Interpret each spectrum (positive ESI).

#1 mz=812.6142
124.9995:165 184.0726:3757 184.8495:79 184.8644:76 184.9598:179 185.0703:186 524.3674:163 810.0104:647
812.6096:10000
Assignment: Level 3: PC 38:3 | C46H86NO8P | [M+H]+. RT 7.3 min.
Peak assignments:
- m/z 812.6096 C46H87NO8P+ (precursor)
- m/z 524.3674 C26H55NO7P+
- m/z 184.0726 C5H15NO4P+
- m/z 124.9995 C2H6O4P+

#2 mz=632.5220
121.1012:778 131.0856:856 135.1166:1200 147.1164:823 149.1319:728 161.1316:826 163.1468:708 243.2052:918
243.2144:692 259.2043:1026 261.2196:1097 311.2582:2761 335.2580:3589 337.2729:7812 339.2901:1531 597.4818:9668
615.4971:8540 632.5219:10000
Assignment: [M+NH4]+ of DG 36:5, C39H66O5 (rule-based lipid annotation). Sum composition; the individual chains are not resolved. RT 7.1 min.
Peak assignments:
- m/z 632.5219 C39H70NO5+ (precursor)
- m/z 615.4971 C39H67O5+ loss of NH3
- m/z 597.4818 C39H65O4+ loss of H2O + NH3
- m/z 339.2901 C21H39O3+
- m/z 337.2729 C21H37O3+
- m/z 335.2580 C21H35O3+
- m/z 311.2582 C19H35O3+
- m/z 261.2196 C18H29O+
- m/z 259.2043 C18H27O+
- m/z 163.1468 C12H19+
- m/z 161.1316 C12H17+
- m/z 149.1319 C11H17+
- m/z 147.1164 C11H15+
- m/z 135.1166 C10H15+
- m/z 131.0856 C10H11+
- m/z 121.1012 C9H13+

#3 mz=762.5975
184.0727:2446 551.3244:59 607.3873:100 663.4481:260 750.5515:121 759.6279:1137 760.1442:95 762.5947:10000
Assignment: [M+H]+ of PC 34:0, C42H84NO8P (rule-based lipid annotation). RT 7.7 min.
Peak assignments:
- m/z 762.5947 C42H85NO8P+ (precursor)
- m/z 184.0727 C5H15NO4P+

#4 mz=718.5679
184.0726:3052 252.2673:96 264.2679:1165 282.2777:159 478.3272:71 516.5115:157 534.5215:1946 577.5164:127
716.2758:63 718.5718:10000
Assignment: [M+H]+ of PC O-32:1, C40H80NO7P (rule-based lipid annotation). Only the total of carbons and double bonds is known. RT 7.2 min.
Peak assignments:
- m/z 718.5718 C40H81NO7P+ (precursor)
- m/z 577.5164 C37H69O4+ loss of C3H12NO3P
- m/z 534.5215 C35H68NO2+ loss of C5H13O5P
- m/z 516.5115 C35H66NO+
- m/z 282.2777 C18H36NO+
- m/z 264.2679 C18H34N+
- m/z 184.0726 C5H15NO4P+

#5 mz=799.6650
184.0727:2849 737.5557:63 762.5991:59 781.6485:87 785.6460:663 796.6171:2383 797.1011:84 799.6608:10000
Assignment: SM 41:2;O2, C46H91N2O6P, [M+H]+; sphingomyelin by its class-specific fragments. RT 7.7 min.
Peak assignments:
- m/z 799.6608 C46H92N2O6P+ (precursor)
- m/z 785.6460 C45H90N2O6P+ loss of CH2
- m/z 184.0727 C5H15NO4P+

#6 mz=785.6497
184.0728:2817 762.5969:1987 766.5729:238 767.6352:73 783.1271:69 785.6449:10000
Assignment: Lipid: SM 40:2;O2 (C45H89N2O6P, [M+H]+). RT 7.7 min.
Peak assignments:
- m/z 785.6449 C45H90N2O6P+ (precursor)
- m/z 184.0728 C5H15NO4P+

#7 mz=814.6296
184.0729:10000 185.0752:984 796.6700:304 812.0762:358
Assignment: [M+H]+ of PC 38:2, C46H88NO8P (rule-based lipid annotation). Sum composition; the individual chains are not resolved. RT 7.9 min.
Peak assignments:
- m/z 184.0729 C5H15NO4P+

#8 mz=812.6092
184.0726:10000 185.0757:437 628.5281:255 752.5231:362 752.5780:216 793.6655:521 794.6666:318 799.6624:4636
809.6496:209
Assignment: phosphatidylcholine; PC 38:3; C46H86NO8P; [M+H]+. Only the total of carbons and double bonds is known. RT 7.8 min.
Peak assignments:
- m/z 184.0726 C5H15NO4P+

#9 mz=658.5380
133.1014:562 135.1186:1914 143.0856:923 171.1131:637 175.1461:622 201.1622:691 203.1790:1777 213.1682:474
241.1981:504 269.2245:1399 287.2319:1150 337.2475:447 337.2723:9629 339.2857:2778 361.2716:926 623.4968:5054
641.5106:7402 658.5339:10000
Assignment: DG 18:2_20:4, C41H68O5, [M+NH4]+; diacylglycerol by its class-specific fragments. RT 7.3 min.
Peak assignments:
- m/z 658.5339 C41H72NO5+ (precursor)
- m/z 641.5106 C41H69O5+ loss of NH3
- m/z 361.2716 C23H37O3+
- m/z 337.2723 C21H37O3+
- m/z 269.2245 C20H29+
- m/z 203.1790 C15H23+
- m/z 201.1622 C15H21+
- m/z 143.0856 C11H11+
- m/z 133.1014 C10H13+

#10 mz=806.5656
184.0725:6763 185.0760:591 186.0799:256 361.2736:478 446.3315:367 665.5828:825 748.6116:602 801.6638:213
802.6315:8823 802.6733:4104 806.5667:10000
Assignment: Fragments are those of a phosphatidylcholine. Mass fits PC 38:6, C46H80NO8P, as [M+H]+. RT 7.9 min.
Peak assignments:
- m/z 806.5667 C46H81NO8P+ (precursor)
- m/z 665.5828 C45H77O3+ loss of CH4NO5P
- m/z 361.2736 C23H37O3+
- m/z 184.0725 C5H15NO4P+

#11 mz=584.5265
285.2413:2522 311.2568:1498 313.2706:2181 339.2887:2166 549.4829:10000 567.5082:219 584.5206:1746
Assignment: Likely formula C35H66O5 ([M+NH4]+, ion C35H70NO5+). Class: Glycerolipids. (p = 1.00). RT 7.5 min.
Peak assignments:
- m/z 584.5206 C35H70NO5+ (precursor)
- m/z 549.4829 C35H65O4+ loss of H2O + NH3
- m/z 339.2887 C21H39O3+
- m/z 311.2568 C19H35O3+
- m/z 285.2413 C17H33O3+

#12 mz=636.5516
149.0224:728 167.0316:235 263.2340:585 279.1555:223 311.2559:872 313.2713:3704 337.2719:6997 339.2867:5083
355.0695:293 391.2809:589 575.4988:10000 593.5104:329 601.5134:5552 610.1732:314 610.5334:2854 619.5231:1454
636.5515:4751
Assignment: [M+NH4]+ of DG 36:3, C39H70O5 (rule-based lipid annotation). RT 7.7 min.
Peak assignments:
- m/z 636.5515 C39H74NO5+ (precursor)
- m/z 601.5134 C39H69O4+ loss of H2O + NH3
- m/z 575.4988 C37H67O4+ loss of C2H7NO
- m/z 339.2867 C21H39O3+
- m/z 337.2719 C21H37O3+
- m/z 313.2713 C19H37O3+
- m/z 311.2559 C19H35O3+
- m/z 149.0224 C8H5O3+

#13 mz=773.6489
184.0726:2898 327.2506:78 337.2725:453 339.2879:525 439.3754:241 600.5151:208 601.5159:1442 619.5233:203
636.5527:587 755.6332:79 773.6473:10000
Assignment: Fragments are those of a sphingomyelin. Mass fits SM 39:1;O2, C44H89N2O6P, as [M+H]+. RT 7.8 min.
Peak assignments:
- m/z 773.6473 C44H90N2O6P+ (precursor)
- m/z 339.2879 C21H39O3+
- m/z 337.2725 C21H37O3+
- m/z 184.0726 C5H15NO4P+

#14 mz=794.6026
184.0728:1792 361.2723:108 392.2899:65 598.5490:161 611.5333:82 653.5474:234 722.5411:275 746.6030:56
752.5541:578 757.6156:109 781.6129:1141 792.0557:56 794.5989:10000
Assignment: ether phosphatidylcholine; PC O-38:5; C46H84NO7P; [M+H]+. Sum composition; the individual chains are not resolved. RT 7.4 min.
Peak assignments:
- m/z 794.5989 C46H85NO7P+ (precursor)
- m/z 752.5541 C43H79NO7P+ loss of C3H6
- m/z 722.5411 C46H75O4P+•
- m/z 361.2723 C23H37O3+
- m/z 184.0728 C5H15NO4P+

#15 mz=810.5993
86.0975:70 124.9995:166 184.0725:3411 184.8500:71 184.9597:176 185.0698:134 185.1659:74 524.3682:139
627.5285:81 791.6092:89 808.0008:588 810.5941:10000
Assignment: Level 3: PC 38:4 | C46H84NO8P | [M+H]+. Sum composition; the individual chains are not resolved. RT 7.1 min.
Peak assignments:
- m/z 810.5941 C46H85NO8P+ (precursor)
- m/z 524.3682 C26H55NO7P+
- m/z 184.0725 C5H15NO4P+
- m/z 124.9995 C2H6O4P+

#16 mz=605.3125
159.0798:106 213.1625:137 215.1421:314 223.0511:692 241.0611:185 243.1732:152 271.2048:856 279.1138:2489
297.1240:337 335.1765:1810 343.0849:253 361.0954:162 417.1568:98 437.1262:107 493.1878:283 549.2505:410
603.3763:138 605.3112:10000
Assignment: [M+H]+ of Bis (2,4-di-tert-butylphenyl) pentaerythritol diphosphite (C33H50O6P2); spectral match. CC(C)(C)c1ccc(OP2OCC3(CO2)COP(Oc2ccc(C(C)(C)C)cc2C(C)(C)C)OC3)c(C(C)(C)C)c1. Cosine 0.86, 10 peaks. RT 7.4 min.
Peak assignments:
- m/z 605.3112 C33H51O6P2+ (precursor)
- m/z 335.1765 C19H28O3P+
- m/z 279.1138 C15H20O3P+
- m/z 271.2048 C19H27O+
- m/z 243.1732 C17H23O+
- m/z 223.0511 C11H12O3P+
- m/z 215.1421 C15H19O+
- m/z 213.1625 C16H21+
- m/z 159.0798 C11H11O+

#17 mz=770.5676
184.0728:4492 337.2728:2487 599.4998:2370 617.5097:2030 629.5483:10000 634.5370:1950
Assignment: Ion formula C43H81NO8P+; adduct and structure open. Class: Glycerophospholipids. (p = 0.97). RT 7.3 min.
Peak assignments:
- m/z 634.5370 C39H72NO5+ loss of C4H9O3P
- m/z 629.5483 C41H73O4+ loss of C2H8NO4P
- m/z 617.5097 C39H69O5+ loss of C4H12NO3P
- m/z 599.4998 C39H67O4+ loss of C4H14NO4P
- m/z 337.2728 C21H37O3+
- m/z 184.0728 C5H15NO4P+

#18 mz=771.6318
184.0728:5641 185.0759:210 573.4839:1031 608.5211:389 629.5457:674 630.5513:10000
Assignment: Fragments are those of a sphingomyelin. Mass fits SM 39:2;O2, C44H87N2O6P, as [M+H]+. RT 7.3 min.
Peak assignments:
- m/z 184.0728 C5H15NO4P+

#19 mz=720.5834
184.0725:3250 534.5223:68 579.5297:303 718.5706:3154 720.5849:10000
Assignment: ether phosphatidylcholine; PC O-32:0; C40H82NO7P; [M+H]+. RT 7.2 min.
Peak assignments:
- m/z 720.5849 C40H83NO7P+ (precursor)
- m/z 579.5297 C37H71O4+ loss of C3H12NO3P
- m/z 184.0725 C5H15NO4P+

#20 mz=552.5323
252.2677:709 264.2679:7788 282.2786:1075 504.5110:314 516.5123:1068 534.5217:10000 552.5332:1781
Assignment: Level 3: Cer 18:1;O2/17:0 | C35H69NO3 | [M+H]+. Double-bond positions are not determined. RT 7.3 min.
Peak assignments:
- m/z 552.5332 C35H70NO3+ (precursor)
- m/z 534.5217 C35H68NO2+ loss of H2O
- m/z 516.5123 C35H66NO+ loss of 2 H2O
- m/z 282.2786 C18H36NO+
- m/z 264.2679 C18H34N+
- m/z 252.2677 C17H34N+

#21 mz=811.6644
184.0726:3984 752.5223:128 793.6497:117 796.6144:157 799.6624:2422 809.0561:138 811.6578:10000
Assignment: Fragments are those of a sphingomyelin. Mass fits SM 42:3;O2, C47H91N2O6P, as [M+H]+. RT 7.7 min.
Peak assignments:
- m/z 811.6578 C47H92N2O6P+ (precursor)
- m/z 184.0726 C5H15NO4P+

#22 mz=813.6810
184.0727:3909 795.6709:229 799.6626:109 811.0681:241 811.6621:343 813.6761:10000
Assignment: sphingomyelin; SM 42:2;O2; C47H93N2O6P; [M+H]+. Only the total of carbons and double bonds is known. RT 7.9 min.
Peak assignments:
- m/z 813.6761 C47H94N2O6P+ (precursor)
- m/z 795.6709 C47H92N2O5P+ loss of H2O
- m/z 184.0727 C5H15NO4P+

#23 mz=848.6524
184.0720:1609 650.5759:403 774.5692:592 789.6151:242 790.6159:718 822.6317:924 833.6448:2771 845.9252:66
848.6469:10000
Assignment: Level 3: PC O-42:6 | C50H90NO7P | [M+H]+. Only the total of carbons and double bonds is known. RT 7.6 min.
Peak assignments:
- m/z 848.6469 C50H91NO7P+ (precursor)
- m/z 822.6317 C48H89NO7P+ loss of C2H2
- m/z 790.6159 C48H87O6P+•
- m/z 789.6151 C48H86O6P+ loss of C2H5NO
- m/z 184.0720 C5H15NO4P+

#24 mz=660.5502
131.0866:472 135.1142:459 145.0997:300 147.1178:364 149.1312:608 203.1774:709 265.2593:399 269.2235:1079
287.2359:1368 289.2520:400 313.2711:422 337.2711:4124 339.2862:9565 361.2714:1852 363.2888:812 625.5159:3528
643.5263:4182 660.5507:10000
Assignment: Likely formula C41H70O5 ([M+NH4]+, ion C41H74NO5+). Class: Glycerolipids. (p = 0.97). RT 7.6 min.
Peak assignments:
- m/z 660.5507 C41H74NO5+ (precursor)
- m/z 643.5263 C41H71O5+ loss of NH3
- m/z 625.5159 C41H69O4+ loss of H2O + NH3
- m/z 363.2888 C23H39O3+
- m/z 361.2714 C23H37O3+
- m/z 339.2862 C21H39O3+
- m/z 337.2711 C21H37O3+
- m/z 313.2711 C19H37O3+
- m/z 289.2520 C20H33O+
- m/z 287.2359 C20H31O+
- m/z 203.1774 C15H23+
- m/z 149.1312 C11H17+

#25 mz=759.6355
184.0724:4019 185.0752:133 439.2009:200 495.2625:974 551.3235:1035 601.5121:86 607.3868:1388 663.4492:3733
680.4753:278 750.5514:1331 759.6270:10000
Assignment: Lipid: SM 38:1;O2 (C43H87N2O6P, [M+H]+). Sum composition; the individual chains are not resolved. RT 7.7 min.
Peak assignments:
- m/z 759.6270 C43H88N2O6P+ (precursor)
- m/z 184.0724 C5H15NO4P+

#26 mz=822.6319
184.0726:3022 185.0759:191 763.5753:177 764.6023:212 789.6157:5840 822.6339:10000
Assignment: [M+H]+ of PC O-40:5, C48H88NO7P (rule-based lipid annotation). RT 7.6 min.
Peak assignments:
- m/z 822.6339 C48H89NO7P+ (precursor)
- m/z 184.0726 C5H15NO4P+

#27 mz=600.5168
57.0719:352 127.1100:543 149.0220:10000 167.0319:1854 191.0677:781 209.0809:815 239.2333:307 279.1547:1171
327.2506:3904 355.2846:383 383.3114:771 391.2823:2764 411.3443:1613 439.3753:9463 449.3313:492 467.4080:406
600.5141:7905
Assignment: Lipid: TG 32:0 (C35H66O6, [M+NH4]+). Sum composition; the individual chains are not resolved. RT 7.8 min.
Peak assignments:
- m/z 600.5141 C35H70NO6+ (precursor)
- m/z 467.4080 C29H55O4+ loss of C6H15NO2
- m/z 439.3753 C27H51O4+ loss of C8H19NO2
- m/z 411.3443 C25H47O4+ loss of C10H23NO2
- m/z 327.2506 C19H35O4+
- m/z 209.0809 C11H13O4+
- m/z 149.0220 C8H5O3+

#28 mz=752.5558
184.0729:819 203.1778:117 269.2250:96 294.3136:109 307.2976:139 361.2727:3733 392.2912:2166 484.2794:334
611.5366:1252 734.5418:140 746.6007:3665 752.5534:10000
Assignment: Ion formula C43H79NO7P+; adduct and structure open. Class: Glycerophospholipids. (p = 0.99). RT 7.4 min.
Peak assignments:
- m/z 752.5534 C43H79NO7P+ (precursor)
- m/z 611.5366 C41H71O3+ loss of C2H8NO4P
- m/z 484.2794 C25H43NO6P+
- m/z 361.2727 C23H37O3+
- m/z 184.0729 C5H15NO4P+

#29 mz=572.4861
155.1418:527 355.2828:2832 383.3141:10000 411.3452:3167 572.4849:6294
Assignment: [M+NH4]+ of TG 30:0, C33H62O6 (rule-based lipid annotation). RT 7.2 min.
Peak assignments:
- m/z 572.4849 C33H66NO6+ (precursor)
- m/z 411.3452 C25H47O4+ loss of C8H19NO2
- m/z 383.3141 C23H43O4+ loss of C10H23NO2
- m/z 355.2828 C21H39O4+
- m/z 155.1418 C10H19O+

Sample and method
Organism or sample type: Homo sapiens
Sample metadata: material: plasma
Data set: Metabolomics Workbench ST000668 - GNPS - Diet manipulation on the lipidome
